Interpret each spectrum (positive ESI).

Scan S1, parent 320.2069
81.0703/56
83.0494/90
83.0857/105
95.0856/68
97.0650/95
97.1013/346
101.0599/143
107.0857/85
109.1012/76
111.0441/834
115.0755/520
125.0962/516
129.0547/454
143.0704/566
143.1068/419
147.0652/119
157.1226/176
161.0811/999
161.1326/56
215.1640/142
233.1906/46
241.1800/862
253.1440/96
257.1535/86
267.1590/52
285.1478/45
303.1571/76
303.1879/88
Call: C15H30NO6+; most likely C15H26O6 as [M+NH4]+. No structure assigned. Estimated probability 0.97. RT 516 s.
Assigned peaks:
267.1590: C15H23O4+ (loss of 2 H2O + NH3)
253.1440: C14H21O4+ (loss of CH9NO2)
241.1800: C14H25O3+ (loss of CH5NO3)
215.1640: C12H23O3+
161.1326: C12H17+
161.0811: C7H13O4+
157.1226: C9H17O2+
147.0652: C6H11O4+
143.1068: C8H15O2+
143.0704: C7H11O3+
129.0547: C6H9O3+
125.0962: C8H13O+
115.0755: C6H11O2+
111.0441: C6H7O2+
109.1012: C8H13+
107.0857: C8H11+
101.0599: C5H9O2+
97.1013: C7H13+
97.0650: C6H9O+
95.0856: C7H11+
83.0857: C6H11+
83.0494: C5H7O+
81.0703: C6H9+

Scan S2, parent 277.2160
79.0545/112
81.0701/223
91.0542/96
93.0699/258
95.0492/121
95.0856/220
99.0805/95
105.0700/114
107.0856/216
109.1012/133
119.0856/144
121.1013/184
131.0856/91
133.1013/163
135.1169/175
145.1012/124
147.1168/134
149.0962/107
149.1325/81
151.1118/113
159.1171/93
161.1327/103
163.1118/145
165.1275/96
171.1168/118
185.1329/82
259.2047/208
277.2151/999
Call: The ion is C18H29O2+. Estimated probability 1.00. RT 575 s.
Assigned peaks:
277.2151: C18H29O2+ precursor
165.1275: C11H17O+
163.1118: C11H15O+
161.1327: C12H17+
159.1171: C12H15+
151.1118: C10H15O+
149.1325: C11H17+
149.0962: C10H13O+
147.1168: C11H15+
145.1012: C11H13+
135.1169: C10H15+
133.1013: C10H13+
131.0856: C10H11+
121.1013: C9H13+
119.0856: C9H11+
109.1012: C8H13+
107.0856: C8H11+
105.0700: C8H9+
99.0805: C6H11O+
95.0856: C7H11+
95.0492: C6H7O+
93.0699: C7H9+
91.0542: C7H7+
81.0701: C6H9+
79.0545: C6H7+

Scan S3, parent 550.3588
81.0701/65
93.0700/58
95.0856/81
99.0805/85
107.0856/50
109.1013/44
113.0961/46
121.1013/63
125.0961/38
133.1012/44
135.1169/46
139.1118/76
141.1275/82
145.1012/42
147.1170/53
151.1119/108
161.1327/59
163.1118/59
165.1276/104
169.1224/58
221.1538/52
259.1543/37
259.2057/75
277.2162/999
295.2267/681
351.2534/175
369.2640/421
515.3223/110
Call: C27H52NO10+; most likely C27H48O10 as [M+NH4]+. No structure assigned. Estimated probability 0.97. RT 521 s.
Assigned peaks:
515.3223: C27H47O9+ (loss of H2O + NH3)
369.2640: C21H37O5+
295.2267: C18H31O3+
277.2162: C18H29O2+
259.2057: C18H27O+
221.1538: C14H21O2+
169.1224: C10H17O2+
165.1276: C11H17O+
163.1118: C11H15O+
161.1327: C12H17+
151.1119: C10H15O+
147.1170: C11H15+
145.1012: C11H13+
141.1275: C9H17O+
139.1118: C9H15O+
135.1169: C10H15+
133.1012: C10H13+
121.1013: C9H13+
113.0961: C7H13O+
109.1013: C8H13+
107.0856: C8H11+
99.0805: C6H11O+
95.0856: C7H11+
93.0700: C7H9+
81.0701: C6H9+

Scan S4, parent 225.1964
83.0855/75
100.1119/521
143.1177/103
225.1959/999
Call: Best structure, with high confidence: Dicyclohexylurea, O=C(NC1CCCCC1)NC1CCCCC1 (C13H24N2O, [M+H]+). Estimated probability 0.98. RT 507 s.
Assigned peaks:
225.1959: C13H25N2O+ precursor
143.1177: C7H15N2O+ (loss of C6H10)
100.1119: C6H14N+
83.0855: C6H11+
Candidates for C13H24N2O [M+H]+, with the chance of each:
Dicyclohexylurea, O=C(NC1CCCCC1)NC1CCCCC1, p=0.98
something else, p=0.02

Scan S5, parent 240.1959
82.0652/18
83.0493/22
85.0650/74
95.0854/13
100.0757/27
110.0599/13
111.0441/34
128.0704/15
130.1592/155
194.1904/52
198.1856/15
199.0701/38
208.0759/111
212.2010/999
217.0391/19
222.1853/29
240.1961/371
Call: The ion is C14H26NO2+. Class: Fatty Acyls. Estimated probability 0.99. RT 517 s.
Assigned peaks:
240.1961: C14H26NO2+ precursor
212.2010: C13H26NO+ (loss of CO)
194.1904: C13H24N+ (loss of CH2O2)
130.1592: C8H20N+
85.0650: C5H9O+

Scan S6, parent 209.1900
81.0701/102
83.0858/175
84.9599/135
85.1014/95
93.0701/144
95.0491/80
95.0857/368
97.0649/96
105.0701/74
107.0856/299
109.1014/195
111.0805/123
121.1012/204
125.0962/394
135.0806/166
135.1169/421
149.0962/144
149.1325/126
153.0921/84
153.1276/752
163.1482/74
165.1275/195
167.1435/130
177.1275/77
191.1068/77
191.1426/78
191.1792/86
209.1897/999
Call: The ion is C14H25O+. Estimated probability 1.00. RT 566 s.
Assigned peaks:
209.1897: C14H25O+ precursor
191.1792: C14H23+ (loss of H2O)
167.1435: C11H19O+ (loss of C3H6)
165.1275: C11H17O+ (loss of C3H8)
163.1482: C12H19+ (loss of C2H6O)
153.1276: C10H17O+ (loss of C4H8)
149.1325: C11H17+ (loss of C3H8O)
135.1169: C10H15+ (loss of C4H10O)
125.0962: C8H13O+ (loss of C6H12)
121.1012: C9H13+ (loss of C5H12O)
111.0805: C7H11O+ (loss of C7H14)
109.1014: C8H13+
107.0856: C8H11+
105.0701: C8H9+
97.0649: C6H9O+
95.0857: C7H11+
95.0491: C6H7O+
93.0701: C7H9+
85.1014: C6H13+
83.0858: C6H11+
81.0701: C6H9+

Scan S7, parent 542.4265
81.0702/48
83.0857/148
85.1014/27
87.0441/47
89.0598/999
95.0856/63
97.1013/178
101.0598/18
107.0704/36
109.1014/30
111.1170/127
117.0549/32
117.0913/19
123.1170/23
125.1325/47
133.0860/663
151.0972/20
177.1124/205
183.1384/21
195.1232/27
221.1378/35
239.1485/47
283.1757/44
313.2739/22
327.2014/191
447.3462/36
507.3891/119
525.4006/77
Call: C27H60NO9+; most likely C27H56O9 as [M+NH4]+. No structure assigned. Estimated probability 0.98. RT 573 s.
Assigned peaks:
525.4006: C27H57O9+ (loss of NH3)
507.3891: C27H55O8+ (loss of H2O + NH3)
327.2014: C14H31O8+
283.1757: C12H27O7+
239.1485: C10H23O6+
177.1124: C8H17O4+
133.0860: C6H13O3+
125.1325: C9H17+
111.1170: C8H15+
97.1013: C7H13+
95.0856: C7H11+
89.0598: C4H9O2+
87.0441: C4H7O2+
83.0857: C6H11+
81.0702: C6H9+

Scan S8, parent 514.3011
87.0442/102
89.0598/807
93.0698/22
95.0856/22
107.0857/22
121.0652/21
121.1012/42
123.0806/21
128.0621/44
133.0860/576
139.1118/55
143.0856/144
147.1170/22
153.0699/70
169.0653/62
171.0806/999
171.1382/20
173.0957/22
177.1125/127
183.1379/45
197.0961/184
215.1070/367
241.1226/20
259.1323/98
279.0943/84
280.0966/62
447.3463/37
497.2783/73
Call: C26H44NO9+; most likely C26H40O9 as [M+NH4]+. No structure assigned. Estimated probability 0.98. RT 502 s.
Assigned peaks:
280.0966: C17H14NO3+
259.1323: C16H19O3+
215.1070: C14H15O2+
197.0961: C14H13O+
183.1379: C11H19O2+
177.1125: C8H17O4+
171.0806: C12H11O+
169.0653: C12H9O+
153.0699: C12H9+
143.0856: C11H11+
139.1118: C9H15O+
133.0860: C6H13O3+
121.1012: C9H13+
89.0598: C4H9O2+
87.0442: C4H7O2+

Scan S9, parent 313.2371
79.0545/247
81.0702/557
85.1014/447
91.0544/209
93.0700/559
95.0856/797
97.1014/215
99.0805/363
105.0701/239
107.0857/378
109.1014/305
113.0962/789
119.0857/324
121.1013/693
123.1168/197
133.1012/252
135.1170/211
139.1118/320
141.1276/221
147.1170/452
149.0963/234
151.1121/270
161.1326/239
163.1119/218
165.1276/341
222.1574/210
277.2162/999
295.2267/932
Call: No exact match. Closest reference: FA 18:2;O3 ([M+H-H2O]+ 311.2217), shifted by +2.0157 (+H2). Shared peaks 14, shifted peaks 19. That gives C18H33O4+. The link is tentative. RT 522 s.
Assigned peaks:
295.2267: C18H31O3+ (loss of H2O)
277.2162: C18H29O2+ (loss of 2 H2O)
165.1276: C11H17O+
163.1119: C11H15O+
161.1326: C12H17+
151.1121: C10H15O+
149.0963: C10H13O+
147.1170: C11H15+
139.1118: C9H15O+
135.1170: C10H15+
133.1012: C10H13+
123.1168: C9H15+
121.1013: C9H13+
119.0857: C9H11+
113.0962: C7H13O+
109.1014: C8H13+
107.0857: C8H11+
105.0701: C8H9+
99.0805: C6H11O+
97.1014: C7H13+
95.0856: C7H11+
93.0700: C7H9+
91.0544: C7H7+
85.1014: C6H13+
81.0702: C6H9+
79.0545: C6H7+

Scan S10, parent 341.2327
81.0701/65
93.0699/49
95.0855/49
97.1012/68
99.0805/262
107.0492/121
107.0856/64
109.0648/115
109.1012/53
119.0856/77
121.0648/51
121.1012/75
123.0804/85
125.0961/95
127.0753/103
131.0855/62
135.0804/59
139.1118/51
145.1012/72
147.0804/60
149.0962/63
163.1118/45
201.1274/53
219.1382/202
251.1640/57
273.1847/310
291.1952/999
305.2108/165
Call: C19H33O5+; most likely C19H32O5 as [M+H]+. No structure assigned. Estimated probability 0.96. RT 497 s.
Assigned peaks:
305.2108: C19H29O3+ (loss of 2 H2O)
291.1952: C18H27O3+ (loss of CH6O2)
273.1847: C18H25O2+ (loss of CH8O3)
251.1640: C15H23O3+ (loss of C4H10O2)
163.1118: C11H15O+
149.0962: C10H13O+
147.0804: C10H11O+
145.1012: C11H13+
139.1118: C9H15O+
135.0804: C9H11O+
131.0855: C10H11+
127.0753: C7H11O2+
125.0961: C8H13O+
123.0804: C8H11O+
121.1012: C9H13+
121.0648: C8H9O+
119.0856: C9H11+
109.1012: C8H13+
109.0648: C7H9O+
107.0856: C8H11+
107.0492: C7H7O+
99.0805: C6H11O+
97.1012: C7H13+
95.0855: C7H11+
93.0699: C7H9+
81.0701: C6H9+

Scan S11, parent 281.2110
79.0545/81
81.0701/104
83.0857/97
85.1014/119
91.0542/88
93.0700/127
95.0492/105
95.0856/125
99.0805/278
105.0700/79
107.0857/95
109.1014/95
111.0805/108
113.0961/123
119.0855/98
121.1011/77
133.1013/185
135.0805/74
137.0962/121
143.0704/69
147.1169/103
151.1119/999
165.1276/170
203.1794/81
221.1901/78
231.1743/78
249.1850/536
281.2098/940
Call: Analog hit: Methyl jasmonate | CCC=CCC1C(=O)CCC1CC(=O)OC | [M+H]+ | delta +56.0626 | +C4H8. (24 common, 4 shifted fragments) Formula C17H28O3, [M+H]+. The scaffold is a hypothesis. RT 559 s.
Assigned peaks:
281.2098: C17H29O3+ precursor
249.1850: C16H25O2+ (loss of CH4O)
231.1743: C16H23O+ (loss of CH6O2)
221.1901: C15H25O+ (loss of C2H4O2)
203.1794: C15H23+ (loss of C2H6O3)
165.1276: C11H17O+
151.1119: C10H15O+
147.1169: C11H15+
133.1013: C10H13+
121.1011: C9H13+
119.0855: C9H11+
113.0961: C7H13O+
111.0805: C7H11O+
109.1014: C8H13+
107.0857: C8H11+
105.0700: C8H9+
95.0856: C7H11+
95.0492: C6H7O+
93.0700: C7H9+
91.0542: C7H7+
83.0857: C6H11+
81.0701: C6H9+
79.0545: C6H7+

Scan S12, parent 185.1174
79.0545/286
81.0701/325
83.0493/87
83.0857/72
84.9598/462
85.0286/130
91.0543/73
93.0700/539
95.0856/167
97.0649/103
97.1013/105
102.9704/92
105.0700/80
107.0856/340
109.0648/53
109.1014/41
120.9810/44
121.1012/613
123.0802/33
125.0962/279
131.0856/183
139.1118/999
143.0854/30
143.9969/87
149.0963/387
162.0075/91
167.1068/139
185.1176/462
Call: The ion is C10H17O3+. Estimated probability 1.00. RT 493 s.
Assigned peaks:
185.1176: C10H17O3+ precursor
167.1068: C10H15O2+ (loss of H2O)
149.0963: C10H13O+ (loss of 2 H2O)
139.1118: C9H15O+ (loss of CH2O2)
131.0856: C10H11+ (loss of 3 H2O)
125.0962: C8H13O+ (loss of C2H4O2)
121.1012: C9H13+ (loss of CH2O2 + H2O)
109.1014: C8H13+ (loss of C2H4O3)
109.0648: C7H9O+ (loss of C3H8O2)
107.0856: C8H11+ (loss of C2H6O3)
105.0700: C8H9+ (loss of C2H8O3)
97.1013: C7H13+ (loss of C3H4O3)
97.0649: C6H9O+ (loss of C4H8O2)
95.0856: C7H11+ (loss of C3H6O3)
93.0700: C7H9+ (loss of C3H8O3)
91.0543: C7H7+ (loss of C3H10O3)
85.0286: C4H5O2+
83.0857: C6H11+
83.0493: C5H7O+
81.0701: C6H9+
79.0545: C6H7+

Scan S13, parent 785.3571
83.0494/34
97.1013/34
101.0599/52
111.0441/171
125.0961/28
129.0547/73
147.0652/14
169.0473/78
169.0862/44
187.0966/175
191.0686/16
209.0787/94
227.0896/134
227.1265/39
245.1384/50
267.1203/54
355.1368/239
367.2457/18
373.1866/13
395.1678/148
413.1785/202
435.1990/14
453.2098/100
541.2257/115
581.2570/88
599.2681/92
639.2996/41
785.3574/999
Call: C36H58NaO17+; most likely C36H58O17 as [M+Na]+. No structure assigned. Estimated probability 0.91. RT 578 s.
Assigned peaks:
785.3574: C36H58NaO17+ precursor
639.2996: C30H48NaO13+
599.2681: C27H44NaO13+
581.2570: C27H42NaO12+
541.2257: C24H38NaO12+
453.2098: C21H34NaO9+
435.1990: C21H32NaO8+
413.1785: C18H30NaO9+
395.1678: C18H28NaO8+
373.1866: C18H29O8+
367.2457: C19H36NaO5+
355.1368: C15H24NaO8+
267.1203: C12H20NaO5+
245.1384: C12H21O5+
227.1265: C10H20NaO4+
227.0896: C9H16NaO5+
209.0787: C9H14NaO4+
191.0686: C9H12NaO3+
187.0966: C9H15O4+
169.0862: C9H13O3+
169.0473: C6H10NaO4+
147.0652: C6H11O4+
129.0547: C6H9O3+
125.0961: C8H13O+
111.0441: C6H7O2+
101.0599: C5H9O2+
97.1013: C7H13+
83.0494: C5H7O+

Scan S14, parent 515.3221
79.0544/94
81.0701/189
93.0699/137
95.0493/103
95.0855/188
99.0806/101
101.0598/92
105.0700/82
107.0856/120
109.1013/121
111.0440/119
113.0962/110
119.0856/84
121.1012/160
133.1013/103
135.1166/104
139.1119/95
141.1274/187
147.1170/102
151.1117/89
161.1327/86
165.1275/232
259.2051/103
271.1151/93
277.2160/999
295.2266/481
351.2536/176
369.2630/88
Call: The ion is C27H47O9+. This ion alone may not settle the call. Estimated probability 0.95. RT 532 s.
Assigned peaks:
369.2630: C21H37O5+
351.2536: C21H35O4+
295.2266: C18H31O3+
277.2160: C18H29O2+
259.2051: C18H27O+
165.1275: C11H17O+
161.1327: C12H17+
151.1117: C10H15O+
147.1170: C11H15+
141.1274: C9H17O+
139.1119: C9H15O+
135.1166: C10H15+
133.1013: C10H13+
121.1012: C9H13+
119.0856: C9H11+
113.0962: C7H13O+
111.0440: C6H7O2+
109.1013: C8H13+
107.0856: C8H11+
105.0700: C8H9+
101.0598: C5H9O2+
99.0806: C6H11O+
95.0855: C7H11+
95.0493: C6H7O+
93.0699: C7H9+
81.0701: C6H9+
79.0544: C6H7+

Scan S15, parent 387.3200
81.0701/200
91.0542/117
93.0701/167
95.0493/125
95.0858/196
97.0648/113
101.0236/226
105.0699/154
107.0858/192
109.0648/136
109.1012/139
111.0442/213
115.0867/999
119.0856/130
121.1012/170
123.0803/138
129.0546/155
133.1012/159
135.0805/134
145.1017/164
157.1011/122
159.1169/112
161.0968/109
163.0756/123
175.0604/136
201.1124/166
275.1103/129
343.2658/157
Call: C21H43N2O4+; most likely C21H42N2O4 as [M+H]+. No structure assigned. Estimated probability 0.97. RT 567 s.
Assigned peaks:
201.1124: C10H17O4+
163.0756: C10H11O2+
161.0968: C11H13O+
159.1169: C12H15+
157.1011: C12H13+
145.1017: C11H13+
135.0805: C9H11O+
133.1012: C10H13+
129.0546: C6H9O3+
123.0803: C8H11O+
121.1012: C9H13+
119.0856: C9H11+
115.0867: C5H11N2O+
111.0442: C6H7O2+
109.1012: C8H13+
109.0648: C7H9O+
107.0858: C8H11+
105.0699: C8H9+
101.0236: C4H5O3+
97.0648: C6H9O+
95.0858: C7H11+
95.0493: C6H7O+
93.0701: C7H9+
91.0542: C7H7+
81.0701: C6H9+

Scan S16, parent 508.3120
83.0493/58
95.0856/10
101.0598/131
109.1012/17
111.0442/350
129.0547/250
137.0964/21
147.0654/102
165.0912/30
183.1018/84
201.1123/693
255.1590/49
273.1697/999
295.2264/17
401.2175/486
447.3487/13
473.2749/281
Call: C24H46NO10+; most likely C24H42O10 as [M+NH4]+. No structure assigned. Estimated probability 0.99. RT 525 s.
Assigned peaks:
473.2749: C24H41O9+ (loss of H2O + NH3)
273.1697: C14H25O5+
255.1590: C14H23O4+
201.1123: C10H17O4+
183.1018: C10H15O3+
147.0654: C6H11O4+
129.0547: C6H9O3+
111.0442: C6H7O2+
101.0598: C5H9O2+
83.0493: C5H7O+
Candidates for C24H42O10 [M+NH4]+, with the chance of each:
O=C(CCCCC(=O)OCCCCOC(=O)CCCCC(=O)OCCCCO)OCCCCO, p=0.40
something else, p=0.60

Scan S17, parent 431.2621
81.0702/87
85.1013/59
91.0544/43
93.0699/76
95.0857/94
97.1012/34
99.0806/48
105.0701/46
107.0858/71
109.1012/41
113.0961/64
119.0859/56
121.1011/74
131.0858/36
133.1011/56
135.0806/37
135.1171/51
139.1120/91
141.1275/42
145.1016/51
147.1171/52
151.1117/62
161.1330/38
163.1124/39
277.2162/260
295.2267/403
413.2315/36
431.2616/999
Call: C20H40NaO8+; most likely C20H40O8 as [M+Na]+. No structure assigned. This ion alone may not settle the call. Estimated probability 0.90. RT 535 s.
Assigned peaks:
431.2616: C20H40NaO8+ precursor
295.2267: C18H31O3+
277.2162: C18H29O2+
163.1124: C11H15O+
161.1330: C12H17+
151.1117: C10H15O+
147.1171: C11H15+
145.1016: C11H13+
141.1275: C9H17O+
139.1120: C9H15O+
135.1171: C10H15+
135.0806: C9H11O+
133.1011: C10H13+
131.0858: C10H11+
121.1011: C9H13+
119.0859: C9H11+
113.0961: C7H13O+
109.1012: C8H13+
107.0858: C8H11+
105.0701: C8H9+
99.0806: C6H11O+
97.1012: C7H13+
95.0857: C7H11+
93.0699: C7H9+
91.0544: C7H7+
85.1013: C6H13+
81.0702: C6H9+

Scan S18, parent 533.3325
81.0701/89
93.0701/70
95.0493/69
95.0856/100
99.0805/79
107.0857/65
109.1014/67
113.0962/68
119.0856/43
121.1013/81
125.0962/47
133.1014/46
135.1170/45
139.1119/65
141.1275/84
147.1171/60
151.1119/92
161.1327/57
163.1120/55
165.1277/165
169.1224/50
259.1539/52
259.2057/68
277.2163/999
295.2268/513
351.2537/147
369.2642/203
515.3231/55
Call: C27H49O10+; most likely C27H48O10 as [M+H]+. No structure assigned. Estimated probability 0.75. RT 532 s.
Assigned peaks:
515.3231: C27H47O9+ (loss of H2O)
369.2642: C21H37O5+
351.2537: C21H35O4+
295.2268: C18H31O3+
277.2163: C18H29O2+
259.2057: C18H27O+
259.1539: C13H23O5+
169.1224: C10H17O2+
165.1277: C11H17O+
163.1120: C11H15O+
161.1327: C12H17+
151.1119: C10H15O+
147.1171: C11H15+
141.1275: C9H17O+
139.1119: C9H15O+
135.1170: C10H15+
133.1014: C10H13+
125.0962: C8H13O+
121.1013: C9H13+
119.0856: C9H11+
113.0962: C7H13O+
109.1014: C8H13+
107.0857: C8H11+
99.0805: C6H11O+
95.0856: C7H11+
95.0493: C6H7O+
93.0701: C7H9+
81.0701: C6H9+

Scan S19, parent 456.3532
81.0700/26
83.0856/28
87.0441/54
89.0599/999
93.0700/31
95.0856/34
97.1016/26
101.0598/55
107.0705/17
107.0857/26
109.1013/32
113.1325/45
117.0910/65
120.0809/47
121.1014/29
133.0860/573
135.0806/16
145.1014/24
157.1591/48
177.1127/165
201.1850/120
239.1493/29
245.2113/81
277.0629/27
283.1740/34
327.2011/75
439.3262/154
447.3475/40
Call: C22H50NO8+; most likely C22H46O8 as [M+NH4]+. No structure assigned. Estimated probability 0.99. RT 578 s.
Assigned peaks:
439.3262: C22H47O8+ (loss of NH3)
327.2011: C14H31O8+
245.2113: C14H29O3+
201.1850: C12H25O2+
177.1127: C8H17O4+
157.1591: C10H21O+
133.0860: C6H13O3+
117.0910: C6H13O2+
113.1325: C8H17+
101.0598: C5H9O2+
89.0599: C4H9O2+
87.0441: C4H7O2+
Candidates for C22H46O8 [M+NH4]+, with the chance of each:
CCCCCCCCOCCOCCOCCOCCOCCOCCOCCO, p=0.50
CCCCC(CC)COCCOCCOCCOCCOCCOCCOCCO, p=0.07
something else, p=0.43

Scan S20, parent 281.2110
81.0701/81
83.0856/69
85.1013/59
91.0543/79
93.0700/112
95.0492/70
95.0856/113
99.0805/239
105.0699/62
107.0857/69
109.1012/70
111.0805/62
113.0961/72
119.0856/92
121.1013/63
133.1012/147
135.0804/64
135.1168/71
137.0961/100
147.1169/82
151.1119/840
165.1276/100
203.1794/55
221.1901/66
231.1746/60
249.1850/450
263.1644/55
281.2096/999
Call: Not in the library, but it fragments like Methyl jasmonate (CCC=CCC1C(=O)CCC1CC(=O)OC) offset by +56.0626 = +C4H8. (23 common, 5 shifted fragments) Likely C17H28O3, observed as [M+H]+. The formula is firmer than the structure. RT 498 s.
Assigned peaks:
281.2096: C17H29O3+ precursor
249.1850: C16H25O2+ (loss of CH4O)
231.1746: C16H23O+ (loss of CH6O2)
221.1901: C15H25O+ (loss of C2H4O2)
203.1794: C15H23+ (loss of C2H6O3)
165.1276: C11H17O+
151.1119: C10H15O+
147.1169: C11H15+
135.1168: C10H15+
133.1012: C10H13+
121.1013: C9H13+
119.0856: C9H11+
113.0961: C7H13O+
111.0805: C7H11O+
109.1012: C8H13+
107.0857: C8H11+
105.0699: C8H9+
95.0856: C7H11+
95.0492: C6H7O+
93.0700: C7H9+
91.0543: C7H7+
83.0856: C6H11+
81.0701: C6H9+

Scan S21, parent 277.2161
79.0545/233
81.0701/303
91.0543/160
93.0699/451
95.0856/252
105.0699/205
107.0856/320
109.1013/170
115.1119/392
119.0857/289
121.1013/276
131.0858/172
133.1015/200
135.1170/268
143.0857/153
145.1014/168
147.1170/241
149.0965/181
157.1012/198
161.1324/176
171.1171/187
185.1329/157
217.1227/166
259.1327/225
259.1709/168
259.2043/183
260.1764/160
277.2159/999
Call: The ion is C18H29O2+. Estimated probability 1.00. RT 496 s.
Assigned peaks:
277.2159: C18H29O2+ precursor
161.1324: C12H17+
149.0965: C10H13O+
147.1170: C11H15+
145.1014: C11H13+
143.0857: C11H11+
135.1170: C10H15+
133.1015: C10H13+
131.0858: C10H11+
121.1013: C9H13+
119.0857: C9H11+
115.1119: C7H15O+
109.1013: C8H13+
107.0856: C8H11+
105.0699: C8H9+
95.0856: C7H11+
93.0699: C7H9+
91.0543: C7H7+
81.0701: C6H9+
79.0545: C6H7+

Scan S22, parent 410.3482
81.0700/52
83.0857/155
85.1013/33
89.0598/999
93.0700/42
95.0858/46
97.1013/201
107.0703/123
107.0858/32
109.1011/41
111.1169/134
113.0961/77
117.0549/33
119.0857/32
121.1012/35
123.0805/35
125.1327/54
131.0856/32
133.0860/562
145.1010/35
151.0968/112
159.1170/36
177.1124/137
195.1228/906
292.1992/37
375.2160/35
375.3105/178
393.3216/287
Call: C21H48NO6+; most likely C21H44O6 as [M+NH4]+. No structure assigned. Estimated probability 0.98. RT 572 s.
Assigned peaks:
393.3216: C21H45O6+ (loss of NH3)
375.3105: C21H43O5+ (loss of H2O + NH3)
195.1228: C8H19O5+
151.0968: C6H15O4+
125.1327: C9H17+
113.0961: C7H13O+
111.1169: C8H15+
109.1011: C8H13+
107.0703: C4H11O3+
97.1013: C7H13+
95.0858: C7H11+
93.0700: C7H9+
83.0857: C6H11+
81.0700: C6H9+

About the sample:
Source given for the study: environmental samples
MS platform: Q Exactive
Run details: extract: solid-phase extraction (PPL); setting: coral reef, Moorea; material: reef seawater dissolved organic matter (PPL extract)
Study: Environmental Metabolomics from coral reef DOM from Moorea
